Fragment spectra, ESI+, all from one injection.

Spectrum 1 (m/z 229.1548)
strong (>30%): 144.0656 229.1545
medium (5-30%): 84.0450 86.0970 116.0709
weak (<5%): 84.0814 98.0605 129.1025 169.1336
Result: Ion C11H21N2O3+, likely [M+H]+ of C11H20N2O3; structure open. Class: Carboxylic acids and derivatives. It comes off at 46 s.
Peak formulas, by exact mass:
  229.1545 C11H21N2O3+ precursor
  144.0656 C6H10NO3+ loss of C5H11N
  116.0709 C5H10NO2+
  86.0970 C5H12N+
  84.0814 C5H10N+
  84.0450 C4H6NO+

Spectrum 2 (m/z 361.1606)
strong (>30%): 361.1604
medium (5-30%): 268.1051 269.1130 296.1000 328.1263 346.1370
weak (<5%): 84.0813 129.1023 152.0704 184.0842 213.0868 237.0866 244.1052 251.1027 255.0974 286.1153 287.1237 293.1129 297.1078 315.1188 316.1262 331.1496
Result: Ion C15H25N2O8+, likely [M+H]+ of C15H24N2O8; structure open. Class: Carboxylic acids and derivatives. It comes off at 53 s.
Peak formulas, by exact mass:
  361.1604 C15H25N2O8+ precursor
  346.1370 C14H22N2O8+•
  331.1496 C14H23N2O7+ loss of CH2O
  328.1263 C14H20N2O7+•
  315.1188 C13H19N2O7+ loss of C2H6O
  297.1078 C13H17N2O6+ loss of C2H8O2
  296.1000 C13H16N2O6+•
  293.1129 C14H17N2O5+ loss of CH8O3
  287.1237 C12H19N2O6+ loss of C3H6O2
  269.1130 C12H17N2O5+ loss of C3H8O3
  268.1051 C12H16N2O5+•
  255.0974 C11H15N2O5+
  251.1027 C12H15N2O4+
  244.1052 C10H16N2O5+•
  213.0868 C9H13N2O4+
  184.0842 C8H12N2O3+•
  152.0704 C8H10NO2+
  129.1023 C6H13N2O+
  84.0813 C5H10N+

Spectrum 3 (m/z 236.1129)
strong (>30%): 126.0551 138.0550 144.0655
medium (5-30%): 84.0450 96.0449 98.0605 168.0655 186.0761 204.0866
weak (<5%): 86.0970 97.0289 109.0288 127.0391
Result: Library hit: Methyl 2-acetamido-2-deoxy-beta-D-glucopyranoside; C9H17NO6; [M+H]+; COC1OC(CO)C(O)C(O)C1NC(C)=O. Class: Organic oxygen compounds > Organooxygen compounds. It comes off at 47 s.
Peak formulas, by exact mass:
  204.0866 C8H14NO5+ HexNAc oxonium
  186.0761 C8H12NO4+ loss of CH6O2
  168.0655 C8H10NO3+ loss of CH8O3
  144.0655 C6H10NO3+ loss of C3H8O3
  138.0550 C7H8NO2+ loss of C2H10O4
  126.0551 C6H8NO2+
  96.0449 C5H6NO+
  84.0450 C4H6NO+

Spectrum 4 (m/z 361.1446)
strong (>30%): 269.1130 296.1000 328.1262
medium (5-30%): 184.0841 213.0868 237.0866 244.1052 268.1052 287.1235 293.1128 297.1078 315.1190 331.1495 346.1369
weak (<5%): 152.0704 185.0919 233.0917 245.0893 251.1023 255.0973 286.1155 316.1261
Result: Unknown. It comes off at 49 s.

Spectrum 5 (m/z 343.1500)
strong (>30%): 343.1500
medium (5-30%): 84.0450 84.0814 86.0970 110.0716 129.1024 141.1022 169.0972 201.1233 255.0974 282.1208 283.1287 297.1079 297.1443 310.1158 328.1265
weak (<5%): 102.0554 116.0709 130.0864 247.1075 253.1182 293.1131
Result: Ion C15H23N2O7+, likely [M+H]+ of C15H22N2O7; structure open. It comes off at 60 s.
Peak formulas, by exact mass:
  343.1500 C15H23N2O7+ precursor
  328.1265 C14H20N2O7+•
  310.1158 C14H18N2O6+•
  297.1443 C14H21N2O5+ loss of CH2O2
  297.1079 C13H17N2O6+ loss of C2H6O
  293.1131 C14H17N2O5+ loss of CH6O2
  283.1287 C13H19N2O5+ loss of C2H4O2
  282.1208 C13H18N2O5+•
  255.0974 C11H15N2O5+ loss of C4H8O2
  253.1182 C12H17N2O4+ loss of C3H6O3
  247.1075 C13H15N2O3+ loss of C2H8O4
  201.1233 C9H17N2O3+
  169.0972 C8H13N2O2+
  141.1022 C7H13N2O+
  130.0864 C6H12NO2+
  129.1024 C6H13N2O+
  116.0709 C5H10NO2+
  102.0554 C4H8NO2+
  86.0970 C5H12N+
  84.0814 C5H10N+
  84.0450 C4H6NO+
Ranked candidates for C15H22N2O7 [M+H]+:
  COC1=C(N2CCCC2C(=O)O)CC(O)(CO)CC1=NCC(=O)O (in silico), p=10%
  CC=C(N=C1CC(O)(CO)CC(NCC(=O)O)=C1OC)C(=O)OC (in silico), p=3%
  none of these, p=87%

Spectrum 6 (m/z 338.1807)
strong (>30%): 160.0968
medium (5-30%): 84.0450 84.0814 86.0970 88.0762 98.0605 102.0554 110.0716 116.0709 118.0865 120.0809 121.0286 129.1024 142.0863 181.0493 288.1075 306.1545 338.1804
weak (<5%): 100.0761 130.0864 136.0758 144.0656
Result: Ion C14H28NO8+, likely [M+H]+ of C14H27NO8; structure open. It comes off at 57 s.
Peak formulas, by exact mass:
  338.1804 C14H28NO8+ precursor
  306.1545 C13H24NO7+ loss of CH4O
  181.0493 C9H9O4+
  160.0968 C7H14NO3+
  142.0863 C7H12NO2+
  130.0864 C6H12NO2+
  121.0286 C7H5O2+
  118.0865 C5H12NO2+
  116.0709 C5H10NO2+
  102.0554 C4H8NO2+
  100.0761 C5H10NO+
  98.0605 C5H8NO+
  88.0762 C4H10NO+
  86.0970 C5H12N+
  84.0814 C5H10N+
  84.0450 C4H6NO+

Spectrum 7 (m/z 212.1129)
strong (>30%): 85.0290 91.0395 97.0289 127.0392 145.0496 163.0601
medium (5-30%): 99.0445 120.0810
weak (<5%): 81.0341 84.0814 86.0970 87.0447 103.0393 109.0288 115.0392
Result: Ion C7H18NO6+, likely [M+NH4]+ of C7H14O6; structure open. Class: Organooxygen compounds. It comes off at 51 s.
Peak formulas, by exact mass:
  163.0601 C6H11O5+ loss of CH7NO
  145.0496 C6H9O4+ loss of CH9NO2
  127.0392 C6H7O3+ loss of CH11NO3
  109.0288 C6H5O2+
  99.0445 C5H7O2+
  97.0289 C5H5O2+
  91.0395 C3H7O3+
  85.0290 C4H5O2+
Ranked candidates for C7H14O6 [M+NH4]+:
  Methyl beta-galactoside, COC1OC(CO)C(O)C(O)C1O, p=26%
  1-(5-hydroxy-4-methoxy-1,3-dioxan-2-yl)ethane-1,2-diol, COC1OC(C(O)CO)OCC1O, p=11%
  none of these, p=63%

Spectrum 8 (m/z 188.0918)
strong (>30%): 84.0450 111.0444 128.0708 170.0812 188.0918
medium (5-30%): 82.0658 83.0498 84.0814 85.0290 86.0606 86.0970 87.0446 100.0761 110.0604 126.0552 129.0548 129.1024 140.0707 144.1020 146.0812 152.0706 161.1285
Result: Composition C8H14NO4+; not identified further. Class: Organooxygen compounds. It comes off at 71 s.
Peak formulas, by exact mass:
  188.0918 C8H14NO4+ precursor
  170.0812 C8H12NO3+ loss of H2O
  152.0706 C8H10NO2+ loss of 2 H2O
  146.0812 C6H12NO3+ loss of C2H2O
  144.1020 C7H14NO2+ loss of CO2
  140.0707 C7H10NO2+ loss of CH4O2
  129.0548 C6H9O3+ loss of C2H5NO
  128.0708 C6H10NO2+ loss of C2H4O2
  126.0552 C6H8NO2+ loss of C2H6O2
  111.0444 C6H7O2+ loss of C2H7NO2
  110.0604 C6H8NO+ loss of C2H6O3
  100.0761 C5H10NO+ loss of C3H4O3
  87.0446 C4H7O2+
  86.0970 C5H12N+
  86.0606 C4H8NO+
  85.0290 C4H5O2+
  84.0814 C5H10N+
  84.0450 C4H6NO+
  83.0498 C5H7O+
  82.0658 C5H8N+

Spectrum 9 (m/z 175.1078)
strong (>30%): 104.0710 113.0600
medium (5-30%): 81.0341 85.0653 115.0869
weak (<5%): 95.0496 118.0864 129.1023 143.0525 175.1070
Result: Ion C7H15N2O3+, likely [M+H]+ of C7H14N2O3; structure open. Class: Carboxylic acids and derivatives. It comes off at 54 s.
Peak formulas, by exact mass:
  175.1070 C7H15N2O3+ precursor
  115.0869 C5H11N2O+ loss of C2H4O2
  113.0600 C6H9O2+ loss of CH6N2O
  104.0710 C4H10NO2+ loss of C3H5NO
  85.0653 C5H9O+ loss of C2H6N2O2
  81.0341 C5H5O+ loss of C2H10N2O2
Ranked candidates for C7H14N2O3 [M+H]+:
  methyl (2S)-2-[[(2S)-2-aminopropanoyl]amino]propanoate, COC(=O)C(C)NC(=O)C(C)N, p=30%
  none of these, p=70%

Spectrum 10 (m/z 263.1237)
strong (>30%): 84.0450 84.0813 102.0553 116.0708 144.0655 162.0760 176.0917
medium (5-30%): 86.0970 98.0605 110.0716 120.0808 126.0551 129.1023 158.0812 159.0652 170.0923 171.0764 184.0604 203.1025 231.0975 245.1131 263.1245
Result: Ion C10H19N2O6+, likely [M+H]+ of C10H18N2O6; structure open. Class: Carboxylic acids and derivatives. It comes off at 55 s.
Peak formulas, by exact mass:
  263.1245 C10H19N2O6+ precursor
  245.1131 C10H17N2O5+ loss of H2O
  231.0975 C9H15N2O5+ loss of CH4O
  203.1025 C8H15N2O4+ loss of C2H4O2
  184.0604 C8H10NO4+ loss of C2H9NO2
  176.0917 C7H14NO4+ loss of C3H5NO2
  171.0764 C7H11N2O3+ loss of C3H8O3
  162.0760 C6H12NO4+
  159.0652 C7H11O4+
  158.0812 C7H12NO3+
  144.0655 C6H10NO3+
  129.1023 C6H13N2O+
  126.0551 C6H8NO2+
  116.0708 C5H10NO2+
  102.0553 C4H8NO2+
  98.0605 C5H8NO+
  86.0970 C5H12N+
  84.0813 C5H10N+
  84.0450 C4H6NO+

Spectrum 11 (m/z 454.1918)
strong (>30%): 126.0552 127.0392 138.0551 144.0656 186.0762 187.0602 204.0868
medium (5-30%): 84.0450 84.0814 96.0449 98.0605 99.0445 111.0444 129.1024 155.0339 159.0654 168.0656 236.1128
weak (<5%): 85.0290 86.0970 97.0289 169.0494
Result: Composition C18H32NO12+; not identified further. Class: Organooxygen compounds. It comes off at 81 s.
Peak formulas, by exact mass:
  236.1128 C9H18NO6+
  204.0868 C8H14NO5+
  187.0602 C8H11O5+
  186.0762 C8H12NO4+
  169.0494 C8H9O4+
  168.0656 C8H10NO3+
  159.0654 C7H11O4+
  155.0339 C7H7O4+
  144.0656 C6H10NO3+
  138.0551 C7H8NO2+
  127.0392 C6H7O3+
  126.0552 C6H8NO2+
  111.0444 C6H7O2+
  99.0445 C5H7O2+
  98.0605 C5H8NO+
  97.0289 C5H5O2+
  96.0449 C5H6NO+
  84.0814 C5H10N+
  84.0450 C4H6NO+

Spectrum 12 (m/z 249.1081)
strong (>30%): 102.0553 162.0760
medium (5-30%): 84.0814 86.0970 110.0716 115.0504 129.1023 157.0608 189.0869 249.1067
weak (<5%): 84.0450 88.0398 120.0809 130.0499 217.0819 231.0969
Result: Level 3: related to the [M+H]+ ion of 3-hydroxypentanoyl glutamic acid, CCC(O)CC(=O)NC(CCC(=O)O)C(=O)O, with +N -CH (+0.9952 Da). 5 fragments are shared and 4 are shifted. So [M+H]+ of C9H16N2O6. The link is tentative. It comes off at 58 s.
Peak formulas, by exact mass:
  249.1067 C9H17N2O6+ precursor
  217.0819 C8H13N2O5+ loss of CH4O
  189.0869 C7H13N2O4+ loss of C2H4O2
  162.0760 C6H12NO4+ loss of C3H5NO2
  157.0608 C6H9N2O3+ loss of C3H8O3
  130.0499 C5H8NO3+
  102.0553 C4H8NO2+
  88.0398 C3H6NO2+

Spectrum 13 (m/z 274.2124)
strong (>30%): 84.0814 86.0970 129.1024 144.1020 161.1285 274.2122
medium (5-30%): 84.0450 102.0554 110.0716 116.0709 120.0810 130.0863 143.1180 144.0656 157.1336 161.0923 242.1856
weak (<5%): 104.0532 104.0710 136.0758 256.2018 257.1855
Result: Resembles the [M+H]+ spectrum of Lysyl-Isoleucine (CCC(C)C(NC(=O)C(N)CCCCN)C(=O)O, m/z 260.1969); the precursor differs by +CH2. (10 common, 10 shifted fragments) Likely C13H27N3O3, observed as [M+H]+. Most simply one more CH2 (methylated form or homolog), position undetermined. The formula is firmer than the structure. It comes off at 60 s.
Peak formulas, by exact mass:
  274.2122 C13H28N3O3+ precursor
  257.1855 C13H25N2O3+ loss of NH3
  256.2018 C13H26N3O2+ loss of H2O
  242.1856 C12H24N3O2+ loss of CH4O
  161.1285 C7H17N2O2+
  161.0923 C6H13N2O3+
  157.1336 C8H17N2O+
  144.1020 C7H14NO2+
  144.0656 C6H10NO3+
  143.1180 C7H15N2O+
  130.0863 C6H12NO2+
  129.1024 C6H13N2O+
  116.0709 C5H10NO2+
  102.0554 C4H8NO2+
  86.0970 C5H12N+
  84.0814 C5H10N+
  84.0450 C4H6NO+

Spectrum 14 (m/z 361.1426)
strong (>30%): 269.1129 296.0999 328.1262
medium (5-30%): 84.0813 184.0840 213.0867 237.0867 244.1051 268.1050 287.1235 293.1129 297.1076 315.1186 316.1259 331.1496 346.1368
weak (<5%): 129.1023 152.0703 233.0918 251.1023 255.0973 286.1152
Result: No confident match or formula. It comes off at 53 s.

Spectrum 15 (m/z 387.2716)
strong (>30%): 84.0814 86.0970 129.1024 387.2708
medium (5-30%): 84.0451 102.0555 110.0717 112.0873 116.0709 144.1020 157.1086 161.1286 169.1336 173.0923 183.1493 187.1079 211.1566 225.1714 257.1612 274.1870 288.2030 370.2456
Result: Ion C17H35N6O4+, likely [M+H]+ of C17H34N6O4; structure open. It comes off at 84 s.
Peak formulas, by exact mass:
  387.2708 C17H35N6O4+ precursor
  370.2456 C17H32N5O4+ loss of NH3
  288.2030 C12H26N5O3+ loss of C5H9NO
  274.1870 C11H24N5O3+
  257.1612 C11H21N4O3+
  225.1714 C11H21N4O+
  187.1079 C8H15N2O3+
  183.1493 C10H19N2O+
  173.0923 C7H13N2O3+
  169.1336 C9H17N2O+
  161.1286 C7H17N2O2+
  157.1086 C6H13N4O+
  144.1020 C7H14NO2+
  129.1024 C6H13N2O+
  116.0709 C5H10NO2+
  112.0873 C5H10N3+
  110.0717 C5H8N3+
  102.0555 C4H8NO2+
  86.0970 C5H12N+
  84.0814 C5H10N+
  84.0451 C4H6NO+

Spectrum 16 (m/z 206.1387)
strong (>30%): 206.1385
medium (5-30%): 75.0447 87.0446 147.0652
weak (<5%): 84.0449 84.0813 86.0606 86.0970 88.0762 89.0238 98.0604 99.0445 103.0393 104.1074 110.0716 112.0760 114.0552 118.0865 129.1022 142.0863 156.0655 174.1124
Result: Composition C9H20NO4+; not identified further. It comes off at 56 s.
Peak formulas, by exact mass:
  206.1385 C9H20NO4+ precursor
  174.1124 C8H16NO3+ loss of CH4O
  147.0652 C6H11O4+ loss of C3H9N
  142.0863 C7H12NO2+ loss of C2H8O2
  118.0865 C5H12NO2+ loss of C4H8O2
  112.0760 C6H10NO+ loss of C3H10O3
  104.1074 C5H14NO+
  103.0393 C4H7O3+
  99.0445 C5H7O2+
  98.0604 C5H8NO+
  89.0238 C3H5O3+
  88.0762 C4H10NO+
  87.0446 C4H7O2+
  86.0970 C5H12N+
  86.0606 C4H8NO+
  84.0813 C5H10N+
  84.0449 C4H6NO+
  75.0447 C3H7O2+

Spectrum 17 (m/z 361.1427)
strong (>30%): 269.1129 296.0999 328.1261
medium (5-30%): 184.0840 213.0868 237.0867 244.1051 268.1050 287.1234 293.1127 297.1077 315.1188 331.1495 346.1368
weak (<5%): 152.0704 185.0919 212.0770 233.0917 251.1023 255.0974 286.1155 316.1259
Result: No confident match or formula. It comes off at 46 s.

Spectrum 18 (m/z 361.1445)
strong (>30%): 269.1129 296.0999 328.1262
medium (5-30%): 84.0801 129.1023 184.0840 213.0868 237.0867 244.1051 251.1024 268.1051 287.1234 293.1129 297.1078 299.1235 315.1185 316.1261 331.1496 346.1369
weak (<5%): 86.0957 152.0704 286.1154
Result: No confident match or formula. It comes off at 58 s.

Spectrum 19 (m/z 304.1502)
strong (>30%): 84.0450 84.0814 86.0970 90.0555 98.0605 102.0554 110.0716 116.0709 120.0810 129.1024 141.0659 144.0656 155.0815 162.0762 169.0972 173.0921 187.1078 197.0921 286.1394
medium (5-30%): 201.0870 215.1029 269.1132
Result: Composition C12H22N3O6+; not identified further. It comes off at 65 s.
Peak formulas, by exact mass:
  286.1394 C12H20N3O5+ loss of H2O
  269.1132 C12H17N2O5+ loss of H2O + NH3
  215.1029 C9H15N2O4+ loss of C3H7NO2
  201.0870 C8H13N2O4+
  197.0921 C9H13N2O3+
  187.1078 C8H15N2O3+
  173.0921 C7H13N2O3+
  169.0972 C8H13N2O2+
  162.0762 C6H12NO4+
  155.0815 C7H11N2O2+
  144.0656 C6H10NO3+
  141.0659 C6H9N2O2+
  129.1024 C6H13N2O+
  116.0709 C5H10NO2+
  110.0716 C5H8N3+
  102.0554 C4H8NO2+
  98.0605 C5H8NO+
  90.0555 C3H8NO2+
  86.0970 C5H12N+
  84.0814 C5H10N+
  84.0450 C4H6NO+

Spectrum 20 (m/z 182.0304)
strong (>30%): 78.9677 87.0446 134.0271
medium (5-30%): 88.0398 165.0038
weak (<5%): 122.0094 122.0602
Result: Ion C5H12NO2S2+, likely [M+H]+ of C5H11NO2S2; structure open. Class: Carboxylic acids and derivatives. It comes off at 85 s.
Peak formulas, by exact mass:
  165.0038 C5H9O2S2+ loss of NH3
  134.0271 C4H8NO2S+ loss of CH4S
  88.0398 C3H6NO2+ loss of C2H6S2
  87.0446 C4H7O2+ loss of CH5NS2
  78.9677 CH3S2+

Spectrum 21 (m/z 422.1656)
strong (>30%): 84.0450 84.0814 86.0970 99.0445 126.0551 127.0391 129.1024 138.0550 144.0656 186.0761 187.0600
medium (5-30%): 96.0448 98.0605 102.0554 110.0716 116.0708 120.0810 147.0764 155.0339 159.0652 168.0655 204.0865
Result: Composition C17H28NO11+; not identified further. Class: Organooxygen compounds. It comes off at 62 s.
Peak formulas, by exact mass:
  204.0865 C8H14NO5+
  187.0600 C8H11O5+
  186.0761 C8H12NO4+
  168.0655 C8H10NO3+
  159.0652 C7H11O4+
  155.0339 C7H7O4+
  144.0656 C6H10NO3+
  138.0550 C7H8NO2+
  127.0391 C6H7O3+
  126.0551 C6H8NO2+
  116.0708 C5H10NO2+
  102.0554 C4H8NO2+
  99.0445 C5H7O2+
  98.0605 C5H8NO+
  96.0448 C5H6NO+
  86.0970 C5H12N+
  84.0814 C5H10N+
  84.0450 C4H6NO+

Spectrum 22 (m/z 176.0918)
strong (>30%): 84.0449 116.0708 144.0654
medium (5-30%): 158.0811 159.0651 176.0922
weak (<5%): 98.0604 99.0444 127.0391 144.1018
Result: Composition C7H14NO4+; not identified further. Class: Carboxylic acids and derivatives. It comes off at 57 s.
Peak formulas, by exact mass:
  176.0922 C7H14NO4+ precursor
  159.0651 C7H11O4+ loss of NH3
  158.0811 C7H12NO3+ loss of H2O
  144.0654 C6H10NO3+ loss of CH4O
  116.0708 C5H10NO2+ loss of C2H4O2
  98.0604 C5H8NO+ loss of C2H6O3
  84.0449 C4H6NO+ loss of C3H8O3

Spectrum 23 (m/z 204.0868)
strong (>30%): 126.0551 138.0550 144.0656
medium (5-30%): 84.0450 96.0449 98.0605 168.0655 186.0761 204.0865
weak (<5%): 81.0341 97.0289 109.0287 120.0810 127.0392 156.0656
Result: Composition C8H14NO5+; not identified further. Class: Organooxygen compounds. Possibly formed in the source. It comes off at 50 s.
Peak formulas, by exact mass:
  204.0865 C8H14NO5+ precursor
  186.0761 C8H12NO4+ loss of H2O
  168.0655 C8H10NO3+ loss of 2 H2O
  144.0656 C6H10NO3+ loss of C2H4O2
  138.0550 C7H8NO2+ loss of CH6O3
  126.0551 C6H8NO2+ loss of C2H6O3
  98.0605 C5H8NO+
  97.0289 C5H5O2+
  96.0449 C5H6NO+
  84.0450 C4H6NO+

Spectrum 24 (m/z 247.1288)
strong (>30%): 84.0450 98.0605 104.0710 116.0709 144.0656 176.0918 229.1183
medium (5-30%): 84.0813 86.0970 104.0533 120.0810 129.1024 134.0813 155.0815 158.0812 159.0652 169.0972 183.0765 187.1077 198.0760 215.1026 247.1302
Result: Ion C10H19N2O5+, likely [M+H]+ of C10H18N2O5; structure open. Class: Carboxylic acids and derivatives. It comes off at 85 s.
Peak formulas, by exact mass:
  247.1302 C10H19N2O5+ precursor
  229.1183 C10H17N2O4+ loss of H2O
  215.1026 C9H15N2O4+ loss of CH4O
  198.0760 C9H12NO4+ loss of CH7NO
  187.1077 C8H15N2O3+ loss of C2H4O2
  183.0765 C8H11N2O3+ loss of C2H8O2
  176.0918 C7H14NO4+ loss of C3H5NO
  169.0972 C8H13N2O2+ loss of C2H6O3
  159.0652 C7H11O4+ loss of C3H8N2O
  158.0812 C7H12NO3+ loss of C3H7NO2
  155.0815 C7H11N2O2+ loss of C3H8O3
  144.0656 C6H10NO3+
  134.0813 C5H12NO3+
  129.1024 C6H13N2O+
  116.0709 C5H10NO2+
  104.0710 C4H10NO2+
  98.0605 C5H8NO+
  86.0970 C5H12N+
  84.0813 C5H10N+
  84.0450 C4H6NO+

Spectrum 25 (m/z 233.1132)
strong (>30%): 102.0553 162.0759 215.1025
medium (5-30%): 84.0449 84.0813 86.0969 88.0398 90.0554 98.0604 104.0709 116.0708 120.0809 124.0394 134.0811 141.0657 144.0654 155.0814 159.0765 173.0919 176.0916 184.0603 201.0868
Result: Ion C9H17N2O5+, likely [M+H]+ of C9H16N2O5; structure open. Class: Carboxylic acids and derivatives. It comes off at 61 s.
Peak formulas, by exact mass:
  215.1025 C9H15N2O4+ loss of H2O
  201.0868 C8H13N2O4+ loss of CH4O
  184.0603 C8H10NO4+ loss of CH7NO
  176.0916 C7H14NO4+ loss of C2H3NO
  173.0919 C7H13N2O3+ loss of C2H4O2
  162.0759 C6H12NO4+ loss of C3H5NO
  159.0765 C6H11N2O3+ loss of C3H6O2
  155.0814 C7H11N2O2+ loss of C2H6O3
  144.0654 C6H10NO3+ loss of C3H7NO2
  141.0657 C6H9N2O2+ loss of C3H8O3
  134.0811 C5H12NO3+ loss of C4H5NO2
  124.0394 C6H6NO2+
  116.0708 C5H10NO2+
  104.0709 C4H10NO2+
  102.0553 C4H8NO2+
  98.0604 C5H8NO+
  90.0554 C3H8NO2+
  88.0398 C3H6NO2+
  86.0969 C5H12N+
  84.0813 C5H10N+
  84.0449 C4H6NO+

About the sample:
Study organism: Lingulodinium
Mass spectrometer: Q Exactive
This injection: method: positive mode; setting: coastal pier, red tide bloom; material: seawater dissolved organic matter (PPL extracted)
Data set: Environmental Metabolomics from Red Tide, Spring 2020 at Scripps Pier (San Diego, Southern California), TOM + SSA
